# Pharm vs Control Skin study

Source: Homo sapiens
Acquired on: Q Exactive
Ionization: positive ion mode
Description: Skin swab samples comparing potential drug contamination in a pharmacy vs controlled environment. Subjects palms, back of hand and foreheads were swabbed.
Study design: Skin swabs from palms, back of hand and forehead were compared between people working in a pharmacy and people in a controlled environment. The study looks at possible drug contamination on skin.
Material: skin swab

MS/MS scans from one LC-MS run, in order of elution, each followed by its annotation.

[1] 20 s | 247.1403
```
247.1406 / 100 <precursor>
118.0863 / 40
175.1192 / 34 <C6H15N4O2+ (loss of C3H4O2)>
188.0921 / 26 <C8H14NO4+ (loss of CH5N3)>
70.0655 / 18 <C4H8N+>
130.0976 / 16 <C5H12N3O+>
116.0707 / 12 <C5H10NO2+>
72.0811 / 12 <C4H10N+>
115.0869 / 12 <C5H11N2O+>
187.1080 / 12 <C8H15N2O3+ (loss of CH4N2O)>
112.0871 / 7 <C5H10N3+>
60.0561 / 7
158.0928 / 6 <C6H12N3O2+ (loss of C3H7NO2)>
86.0966 / 6
113.0710 / 5 <C5H9N2O+>
114.0547 / 5
142.0868 / 5 <C7H12NO2+>
230.1145 / 4 <C9H16N3O4+ (loss of NH3)>
148.0603 / 3
90.0549 / 3 <C3H8NO2+>
149.0120 / 3
140.0820 / 2
213.0881 / 2
88.0759 / 2 <C4H10NO+>
130.0505 / 2
144.1017 / 2 <C7H14NO2+>
95.0604 / 2 <C5H7N2+>
```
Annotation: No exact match. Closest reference: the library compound, CCC(=O)NC(CCCN=C(N)N)C(=O)O ([M+H]+ 231.1452), shifted by +15.9949 (+O). 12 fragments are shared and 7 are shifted. Ion C9H19N4O4+, neutral C9H18N4O4. The formula is firmer than the structure.

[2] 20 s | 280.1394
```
262.1289 / 100 <C11H20NO6+ (loss of H2O)>
244.1183 / 44 <C11H18NO5+ (loss of 2 H2O)>
216.1233 / 44 <C10H18NO4+ (loss of CH2O2 + H2O)>
72.0812 / 19 <C4H10N+>
118.0863 / 18 <C5H12NO2+>
130.0864 / 13
196.0973 / 10 <C10H14NO3+ (loss of CH8O4)>
127.0392 / 9 <C6H7O3+>
234.1342 / 7 <C10H20NO5+ (loss of CH2O2)>
102.0914 / 7
120.0811 / 7
84.0810 / 6
198.1127 / 6 <C10H16NO3+ (loss of CH6O4)>
143.0587 / 4
85.0283 / 4 <C4H5O2+>
200.8693 / 4
```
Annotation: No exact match. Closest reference: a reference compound, CC(C)CC(NC(C=O)C(O)C(O)C(O)CO)C(=O)O ([M+H]+ 294.1547), shifted by -14.0157 (-CH2). 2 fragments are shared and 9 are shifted. Likely C11H21NO7, observed as [M+H]+. The scaffold is a hypothesis.

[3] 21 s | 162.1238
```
70.0655 / 100 <C4H8N+ (loss of C2H8N2O2)>
112.0871 / 14 <C5H10N3+ (loss of CH6O2)>
98.0682 / 14
120.0807 / 12
116.0711 / 11 <C5H10NO2+ (loss of CH6N2)>
85.0649 / 11 <C5H9O+ (loss of CH7N3O)>
90.0551 / 7 <C3H8NO2+ (loss of C3H8N2)>
144.1132 / 6 <C6H14N3O+ (loss of H2O)>
118.0336 / 6
130.0979 / 5 <C5H12N3O+ (loss of CH4O)>
```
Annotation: Ion formula C6H16N3O2+; adduct and structure open. Estimated probability 0.99.
